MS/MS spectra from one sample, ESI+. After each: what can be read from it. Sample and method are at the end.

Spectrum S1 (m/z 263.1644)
[263.1647:339] <precursor>
[245.1541:222] <C16H21O2+>
[227.1433:125] <C16H19O+>
[217.1590:175] <C15H21O+>
[205.1225:82] <C13H17O2+>
[203.1433:73] <C14H19O+>
[203.1069:94] <C13H15O2+>
[201.1639:382] <C15H21+>
[199.1482:103] <C15H19+>
[185.1326:131] <C14H17+>
[159.1170:338] <C12H15+>
[157.1225:214] <C9H17O2+>
[157.1023:71] <C12H13+>
[147.1169:193] <C11H15+>
[147.0806:64] <C10H11O+>
[145.1013:100] <C11H13+>
[133.1013:72] <C10H13+>
[125.0598:123] <C7H9O2+>
[123.0805:511] <C8H11O+>
[121.1013:999] <C9H13+>
[119.0856:85] <C9H11+>
[105.0700:66] <C8H9+>
ID: Ion formula C16H23O3+; adduct and structure open. Observed at 8.2 min.

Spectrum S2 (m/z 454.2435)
[437.2266:395]
[419.2083:999] <C23H31O7+>
[405.1963:690]
[405.1525:425]
[401.1927:374]
[387.1822:783]
[377.1992:367]
[373.2055:359]
[369.1696:356] <C22H25O5+>
[359.1861:699] <C21H27O5+>
[359.1483:414] <C20H23O6+>
[345.1700:456] <C20H25O5+>
[341.1749:653] <C21H25O4+>
[327.1591:488] <C20H23O4+>
[313.1436:393]
[299.1646:439]
[281.1535:366]
[145.1014:420] <C11H13+>
[123.0804:362] <C8H11O+>
[119.0856:360] <C9H11+>
[109.0649:362] <C7H9O+>
[93.0701:367] <C7H9+>
ID: Ion C23H36NO8+, likely [M+NH4]+ of C23H32O8; structure open. Likely class: Prenol lipids. Observed at 8.4 min.

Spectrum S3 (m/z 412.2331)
[395.2075:601] <C21H31O7+>
[395.1688:519]
[377.1964:999] <C21H29O6+>
[377.1583:570]
[363.1813:784] <C20H27O6+>
[363.1429:794]
[359.1854:517] <C21H27O5+>
[349.2020:406] <C20H29O5+>
[345.1705:753] <C20H25O5+>
[345.1327:466]
[331.1910:437] <C20H27O4+>
[331.1542:421] <C19H23O5+>
[327.1595:465] <C20H23O4+>
[317.1751:622] <C19H25O4+>
[317.1382:579] <C18H21O5+>
[303.1593:425] <C18H23O4+>
[303.1228:497]
[299.1643:604] <C19H23O3+>
[285.1484:491] <C18H21O3+>
[271.1334:410]
[257.1174:415]
[229.1228:409]
ID: Ion C21H34NO7+, likely [M+NH4]+ of C21H30O7; structure open. Observed at 8.3 min.

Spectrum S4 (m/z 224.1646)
[224.1646:999] <precursor>
[206.1540:712] <C13H20NO+>
[178.1226:43] <C11H16NO+>
[164.1070:217] <C10H14NO+>
[163.0993:33]
[152.1070:37] <C9H14NO+>
[150.0912:28]
[138.0914:43] <C8H12NO+>
ID: Ion C13H22NO2+, likely [M+H]+ of C13H21NO2; structure open. Observed at 8.3 min.

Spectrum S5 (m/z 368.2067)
[351.1805:903] <C19H27O6+>
[351.1435:216]
[333.2067:369]
[333.1699:999] <C19H25O5+>
[319.1544:506] <C18H23O5+>
[315.1961:254]
[315.1593:337] <C19H23O4+>
[305.1751:460] <C18H25O4+>
[305.1384:200] <C17H21O5+>
[301.1437:396] <C18H21O4+>
[291.1595:319] <C17H23O4+>
[287.1646:413] <C18H23O3+>
[273.1489:416] <C17H21O3+>
[259.1696:249] <C17H23O2+>
[259.1334:245] <C16H19O3+>
[255.1387:236] <C17H19O2+>
[245.1537:276] <C16H21O2+>
[231.1381:199] <C15H19O2+>
[227.1434:237] <C16H19O+>
[159.1170:185] <C12H15+>
[119.0855:193] <C9H11+>
[107.0855:193] <C8H11+>
ID: Ion C19H30NO6+, likely [M+NH4]+ of C19H26O6; structure open. Observed at 8.1 min.

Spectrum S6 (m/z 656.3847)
[445.2439:55]
[347.2070:52] <C17H31O7+>
[177.1124:63] <C8H17O4+>
[143.0705:37]
[133.0860:124] <C6H13O3+>
[99.0805:57] <C6H11O+>
[99.0441:999] <C5H7O2+>
[89.0598:279] <C4H9O2+>
[87.0442:45] <C4H7O2+>
[81.0701:49] <C6H9+>
ID: Ion C30H58NO14+, likely [M+NH4]+ of C30H54O14; structure open. Likely class: Carboxylic acids and derivatives. Observed at 8.4 min.

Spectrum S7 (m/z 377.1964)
[377.1964:646] <precursor>
[359.1870:362] <C21H27O5+>
[345.1714:207]
[327.1606:220] <C20H23O4+>
[313.1812:175] <C20H25O3+>
[299.1653:270] <C19H23O3+>
[285.1497:171] <C18H21O3+>
[239.1435:201] <C17H19O+>
[225.1279:173] <C16H17O+>
[175.1119:205] <C12H15O+>
[173.0963:178] <C12H13O+>
[157.1011:192] <C12H13+>
[145.1014:202] <C11H13+>
[133.1014:233] <C10H13+>
[123.0804:198] <C8H11O+>
[121.1015:191] <C9H13+>
[119.0856:199] <C9H11+>
[109.0650:184] <C7H9O+>
[107.0857:189] <C8H11+>
[105.0700:170] <C8H9+>
[95.0491:179] <C6H7O+>
[81.0701:999] <C6H9+>
ID: Ion formula C21H29O6+; adduct and structure open. Observed at 8.2 min.

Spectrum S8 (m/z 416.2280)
[399.1743:468]
[381.1977:512]
[367.1761:729] <C19H27O7+>
[367.1383:540]
[349.1648:999] <C19H25O6+>
[335.1492:462] <C18H23O6+>
[331.1541:416] <C19H23O5+>
[321.1700:612] <C18H25O5+>
[317.1388:566] <C18H21O5+>
[307.1542:375] <C17H23O5+>
[303.1595:480] <C18H23O4+>
[289.1438:555] <C17H21O4+>
[271.1332:455] <C17H19O3+>
[243.1384:482]
[229.1231:413]
[215.1074:375] <C14H15O2+>
[175.1121:391] <C12H15O+>
[173.0963:380] <C12H13O+>
[161.0965:361] <C11H13O+>
[133.1012:369] <C10H13+>
[123.0805:576] <C8H11O+>
[109.0648:377] <C7H9O+>
ID: Ion formula C20H34NO8+; adduct and structure open. Observed at 8.2 min.

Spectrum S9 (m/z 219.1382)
[219.1377:579] <precursor>
[201.1276:53] <C14H17O+>
[201.0905:46]
[173.1327:42] <C13H17+>
[163.0755:999] <C10H11O2+>
[161.0963:56] <C11H13O+>
[159.1170:83] <C12H15+>
[159.0808:57] <C11H11O+>
[145.1012:44] <C11H13+>
[137.0964:32]
[135.0805:47] <C9H11O+>
[131.0857:44] <C10H11+>
[121.0649:381] <C8H9O+>
[119.0856:35]
[93.0700:44] <C7H9+>
ID: Ion formula C14H19O2+; adduct and structure open. Observed at 8.1 min.

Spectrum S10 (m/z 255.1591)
[255.1590:915] <precursor>
[237.1483:253] <C14H21O3+>
[223.1329:202] <C13H19O3+>
[209.1533:240] <C13H21O2+>
[199.0965:999] <C10H15O4+>
[195.1013:219] <C11H15O3+>
[181.0860:996] <C10H13O3+>
[177.1275:191] <C12H17O+>
[163.0755:379]
[139.0755:301] <C8H11O2+>
[137.0962:423] <C9H13O+>
[135.0805:489] <C9H11O+>
[123.0805:402] <C8H11O+>
[121.1013:229] <C9H13+>
[121.0649:258] <C8H9O+>
[111.0806:219] <C7H11O+>
[109.1013:227] <C8H13+>
[107.0856:239] <C8H11+>
[99.0442:273] <C5H7O2+>
[97.0649:662] <C6H9O+>
[95.0856:431] <C7H11+>
[93.0700:193] <C7H9+>
ID: Ion formula C14H23O4+; adduct and structure open. Observed at 8.3 min.

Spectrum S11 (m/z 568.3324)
[401.2177:95]
[303.1806:126] <C15H27O6+>
[231.1588:44] <C12H23O4+>
[143.0705:46] <C7H11O3+>
[133.0860:319] <C6H13O3+>
[99.0805:50] <C6H11O+>
[99.0441:999] <C5H7O2+>
[89.0598:249] <C4H9O2+>
[87.0442:54] <C4H7O2+>
[81.0701:70] <C6H9+>
ID: Ion C26H50NO12+, likely [M+NH4]+ of C26H46O12; structure open. Likely class: Carboxylic acids and derivatives. Observed at 8.4 min.

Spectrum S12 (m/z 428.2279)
[411.2092:392]
[393.1919:806] <C21H29O7+>
[379.1761:999] <C20H27O7+>
[379.1371:394]
[375.1804:446] <C21H27O6+>
[361.1652:963] <C20H25O6+>
[347.1866:382] <C20H27O5+>
[347.1492:370] <C19H23O6+>
[343.1544:444] <C20H23O5+>
[333.1703:709] <C19H25O5+>
[329.1389:374] <C19H21O5+>
[319.1546:502] <C18H23O5+>
[315.1597:625] <C19H23O4+>
[301.1441:663] <C18H21O4+>
[283.1331:443] <C18H19O3+>
[273.1490:412]
[255.1383:391]
[169.0862:411] <C9H13O3+>
[123.0805:392] <C8H11O+>
[115.0756:435] <C6H11O2+>
[109.0649:371] <C7H9O+>
[101.0599:541] <C5H9O2+>
ID: Ion C21H34NO8+, likely [M+NH4]+ of C21H30O8; structure open. Observed at 8.2 min.

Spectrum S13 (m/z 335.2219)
[335.2216:518] <precursor>
[317.2111:999] <C20H29O3+>
[305.2112:534] <C19H29O3+>
[299.2004:428] <C20H27O2+>
[281.1901:161] <C20H25O+>
[253.1952:152] <C19H25+>
[243.1381:403]
[219.1381:345] <C14H19O2+>
[217.1226:270] <C14H17O2+>
[205.1224:331] <C13H17O2+>
[199.1481:196] <C15H19+>
[197.1325:140]
[187.1482:131] <C14H19+>
[185.1325:150] <C14H17+>
[173.1326:379] <C13H17+>
[171.1169:216] <C13H15+>
[167.0704:200] <C9H11O3+>
[159.1169:212] <C12H15+>
[133.1012:155] <C10H13+>
[119.0856:175] <C9H11+>
[95.0856:285] <C7H11+>
[81.0701:203] <C6H9+>
ID: Ion C20H31O4+, likely [M+H]+ of C20H30O4; structure open. Observed at 8.2 min.

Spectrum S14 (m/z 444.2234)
[409.1831:651]
[395.1708:999] <C20H27O8+>
[377.1589:914] <C20H25O7+>
[363.1431:532] <C19H23O7+>
[349.1650:782] <C19H25O6+>
[345.1334:549] <C19H21O6+>
[335.1492:621] <C18H23O6+>
[331.1543:514] <C19H23O5+>
[317.1387:841] <C18H21O5+>
[303.1230:508]
[299.1279:571] <C18H19O4+>
[289.1441:497]
[285.1126:510]
[275.1281:479]
[257.1180:585]
[229.1239:471]
[215.1075:592] <C14H15O2+>
[165.0910:473] <C10H13O2+>
[135.0804:475] <C9H11O+>
[123.0805:600] <C8H11O+>
[109.0648:576] <C7H9O+>
[107.0857:532] <C8H11+>
ID: Ion C21H34NO9+, likely [M+NH4]+ of C21H30O9; structure open. Observed at 8.3 min.

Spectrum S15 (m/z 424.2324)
[407.2079:715] <C22H31O7+>
[407.1684:556]
[389.1965:999] <C22H29O6+>
[389.1573:445]
[375.1815:587] <C21H27O6+>
[375.1426:618]
[371.1856:453] <C22H27O5+>
[361.2019:379] <C21H29O5+>
[361.1637:343] <C20H25O6+>
[357.1701:528] <C21H25O5+>
[347.1490:408] <C19H23O6+>
[343.1908:533] <C21H27O4+>
[329.1753:560] <C20H25O4+>
[329.1381:630] <C19H21O5+>
[311.1645:453] <C20H23O3+>
[297.1489:426] <C19H21O3+>
[283.1692:349] <C19H23O2+>
[269.1527:342]
[241.1228:397]
[219.1744:839] <C15H23O+>
[133.1011:361] <C10H13+>
[119.0857:363] <C9H11+>
ID: Ion C22H34NO7+, likely [M+NH4]+ of C22H30O7; structure open. Observed at 8.3 min.

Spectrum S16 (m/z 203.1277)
[189.1122:821] <C9H17O4+>
[171.1016:84] <C9H15O3+>
[157.0861:420] <C8H13O3+>
[143.1068:201] <C8H15O2+>
[139.0754:416] <C8H11O2+>
[129.0911:77] <C7H13O2+>
[125.0962:47] <C8H13O+>
[121.0649:47] <C8H9O+>
[111.0805:852] <C7H11O+>
[95.0856:41] <C7H11+>
[93.0700:68] <C7H9+>
[83.0857:999] <C6H11+>
ID: Ion C10H19O4+, likely [M+H]+ of C10H18O4; structure open. Likely class: Fatty Acyls. Observed at 8.4 min.
Possible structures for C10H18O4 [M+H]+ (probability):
0.18 8-ethoxy-8-oxooctanoic acid, CCOC(=O)CCCCCCC(=O)O
0.13 Dimethyl suberate, COC(=O)CCCCCCC(=O)OC
0.09 Sebacic acid, O=C(O)CCCCCCCCC(=O)O
0.08 COC(=O)CCCCCCCC(=O)O
0.52 something else

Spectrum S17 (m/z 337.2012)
[337.2013:999] <precursor>
[319.1910:250] <C19H27O4+>
[319.1542:231]
[305.1750:191] <C18H25O4+>
[305.1386:217]
[259.1339:291] <C16H19O3+>
[245.1174:201]
[235.1332:853] <C14H19O3+>
[231.1383:242] <C15H19O2+>
[217.1227:242] <C14H17O2+>
[189.1278:219] <C13H17O+>
[171.1170:203] <C13H15+>
[159.1172:175] <C12H15+>
[151.0756:414] <C9H11O2+>
[133.1014:192] <C10H13+>
[123.0805:227] <C8H11O+>
[121.1013:187] <C9H13+>
[119.0857:242] <C9H11+>
[109.0649:189] <C7H9O+>
[107.0856:190] <C8H11+>
[97.0285:206] <C5H5O2+>
[93.0700:198] <C7H9+>
ID: Ion formula C19H29O5+; adduct and structure open. Observed at 8.0 min.

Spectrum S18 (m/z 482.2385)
[447.1975:720]
[433.1906:664]
[429.2372:417] <C21H35NO8+•>
[415.1732:666]
[405.1960:448]
[397.1608:400]
[387.1816:728] <C22H27O6+>
[369.1681:544]
[355.1543:405] <C21H23O5+>
[327.1594:559]
[313.1443:427]
[309.1487:420]
[161.0964:393] <C11H13O+>
[135.0806:450] <C9H11O+>
[121.1014:446] <C9H13+>
[119.0857:479] <C9H11+>
[109.0649:469] <C7H9O+>
[107.0856:517] <C8H11+>
[99.0443:999] <C5H7O2+>
[95.0857:483] <C7H11+>
[95.0494:428] <C6H7O+>
[81.0702:388] <C6H9+>
ID: Ion formula C24H36NO9+; adduct and structure open. Observed at 8.0 min.

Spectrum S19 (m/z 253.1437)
[253.1438:566] <precursor>
[235.1696:288]
[235.1332:390] <C14H19O3+>
[221.1175:999] <C13H17O3+>
[207.1381:503] <C13H19O2+>
[203.1067:266] <C13H15O2+>
[193.1227:375] <C12H17O2+>
[193.0863:236] <C11H13O3+>
[175.1119:444] <C12H15O+>
[161.0963:225] <C11H13O+>
[147.1170:360] <C11H15+>
[141.0547:409] <C7H9O3+>
[133.1013:414] <C10H13+>
[123.0806:373] <C8H11O+>
[121.1013:300] <C9H13+>
[119.0856:298] <C9H11+>
[113.0598:355] <C6H9O2+>
[109.1013:195] <C8H13+>
[107.0856:439] <C8H11+>
[105.0700:199] <C8H9+>
[95.0856:223] <C7H11+>
[85.0650:230] <C5H9O+>
ID: Ion formula C14H21O4+; adduct and structure open. Observed at 8.0 min.

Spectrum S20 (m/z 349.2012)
[349.2014:999] <precursor>
[331.1909:725] <C20H27O4+>
[331.1539:369]
[317.1381:344]
[313.1801:404] <C20H25O3+>
[285.1852:345] <C19H25O2+>
[271.1694:375] <C18H23O2+>
[271.1332:389] <C17H19O3+>
[257.1168:329]
[243.1383:341] <C16H19O2+>
[229.1226:479] <C15H17O2+>
[211.1125:336]
[187.1118:353] <C13H15O+>
[159.1170:343] <C12H15+>
[157.1015:354] <C12H13+>
[135.0806:363] <C9H11O+>
[133.1012:354] <C10H13+>
[123.0806:447] <C8H11O+>
[121.1012:329] <C9H13+>
[119.0856:455] <C9H11+>
[107.0856:512] <C8H11+>
[95.0856:342] <C7H11+>
ID: Ion formula C20H29O5+; adduct and structure open. Observed at 8.4 min.

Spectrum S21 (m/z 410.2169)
[393.1916:853] <C21H29O7+>
[393.1520:269]
[375.2188:303]
[375.1806:999] <C21H27O6+>
[361.1654:655] <C20H25O6+>
[361.1266:281]
[359.0288:899]
[357.2075:255]
[357.1696:401] <C21H25O5+>
[347.1859:510] <C20H27O5+>
[343.1546:541] <C20H23O5+>
[333.1700:369] <C19H25O5+>
[333.1328:247] <C18H21O6+>
[329.1750:491] <C20H25O4+>
[325.1438:239] <C20H21O4+>
[315.1594:633] <C19H23O4+>
[301.1435:298] <C18H21O4+>
[297.1489:365] <C19H21O3+>
[287.1644:272] <C18H23O3+>
[283.1333:295] <C18H19O3+>
[269.1538:252] <C18H21O2+>
[255.1387:316]
ID: Ion C21H32NO7+, likely [M+NH4]+ of C21H28O7; structure open. Observed at 8.0 min.

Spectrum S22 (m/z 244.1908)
[227.1280:112]
[213.1122:172]
[212.1645:999] <C12H22NO2+>
[209.1538:81] <C13H21O2+>
[195.1016:91]
[194.1537:77] <C12H20NO+>
[167.1431:150] <C11H19O+>
[167.1068:94] <C10H15O2+>
[166.1591:191] <C11H20N+>
[151.1118:93] <C10H15O+>
[149.1326:292] <C11H17+>
[149.0962:106] <C10H13O+>
[135.1168:65] <C10H15+>
[123.0805:91] <C8H11O+>
[121.1012:97] <C9H13+>
[109.1013:80] <C8H13+>
[107.0856:149] <C8H11+>
[99.0805:87] <C6H11O+>
[95.0855:68] <C7H11+>
[93.0699:88] <C7H9+>
[83.0857:97] <C6H11+>
[81.0701:77] <C6H9+>
ID: Ion formula C13H26NO3+; adduct and structure open. Observed at 8.4 min.

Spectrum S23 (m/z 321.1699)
[321.1698:999] <precursor>
[303.1960:347]
[303.1597:720] <C18H23O4+>
[285.1490:329] <C18H21O3+>
[275.1646:452] <C17H23O3+>
[261.1489:440] <C16H21O3+>
[257.1541:416] <C17H21O2+>
[243.1383:528] <C16H19O2+>
[229.1229:373] <C15H17O2+>
[201.1274:356] <C14H17O+>
[201.0913:331] <C13H13O2+>
[187.1121:332] <C13H15O+>
[173.0964:348] <C12H13O+>
[159.1171:347] <C12H15+>
[157.1014:357] <C12H13+>
[145.1014:346] <C11H13+>
[121.1013:330] <C9H13+>
[119.0857:371] <C9H11+>
[109.1013:335] <C8H13+>
[109.0649:344] <C7H9O+>
[107.0856:393] <C8H11+>
[83.0858:399] <C6H11+>
ID: Ion formula C18H25O5+; adduct and structure open. Observed at 8.1 min.

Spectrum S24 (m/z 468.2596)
[451.1891:816]
[433.2340:976]
[433.1836:888]
[419.1657:954]
[415.2132:730] <C24H31O6+>
[401.2038:880] <C19H31NO8+•>
[401.1525:733]
[387.2211:699]
[383.1879:669]
[373.1653:999] <C21H25O6+>
[355.1919:637] <C22H27O4+>
[345.1708:590]
[341.1764:619]
[341.1392:721]
[313.1446:759]
[135.0805:616] <C9H11O+>
[133.1011:590] <C10H13+>
[119.0856:588] <C9H11+>
[109.0650:628] <C7H9O+>
[107.0855:697] <C8H11+>
[99.0441:683] <C5H7O2+>
[95.0491:666] <C6H7O+>
ID: Ion formula C24H38NO8+; adduct and structure open. Observed at 8.1 min.

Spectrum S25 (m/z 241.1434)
[209.1175:91] <C12H17O3+>
[191.1067:251] <C12H15O2+>
[183.1017:822] <C10H15O3+>
[181.1224:124] <C11H17O2+>
[181.0862:180] <C10H13O3+>
[173.0963:92] <C12H13O+>
[163.1118:323] <C11H15O+>
[149.0962:399] <C10H13O+>
[149.0598:474]
[145.1012:146] <C11H13+>
[141.0911:137] <C8H13O2+>
[127.0754:186] <C7H11O2+>
[123.1167:128] <C9H15+>
[123.0805:999] <C8H11O+>
[121.1012:439] <C9H13+>
[121.0648:486] <C8H9O+>
[109.1012:87] <C8H13+>
[109.0649:450] <C7H9O+>
[107.0855:137] <C8H11+>
[95.0856:82] <C7H11+>
[95.0492:77] <C6H7O+>
[93.0699:173] <C7H9+>
ID: Ion formula C13H21O4+; adduct and structure open. Observed at 8.0 min.

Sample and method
Source given for the study: environmental samples
Acquired on: Q Exactive
Study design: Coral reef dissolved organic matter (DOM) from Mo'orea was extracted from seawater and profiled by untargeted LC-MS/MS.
Setting: coral reef, Mo'orea
Method: Q Exactive LC-MS/MS, PPL extract
Material: seawater DOM (PPL extract)
Dataset: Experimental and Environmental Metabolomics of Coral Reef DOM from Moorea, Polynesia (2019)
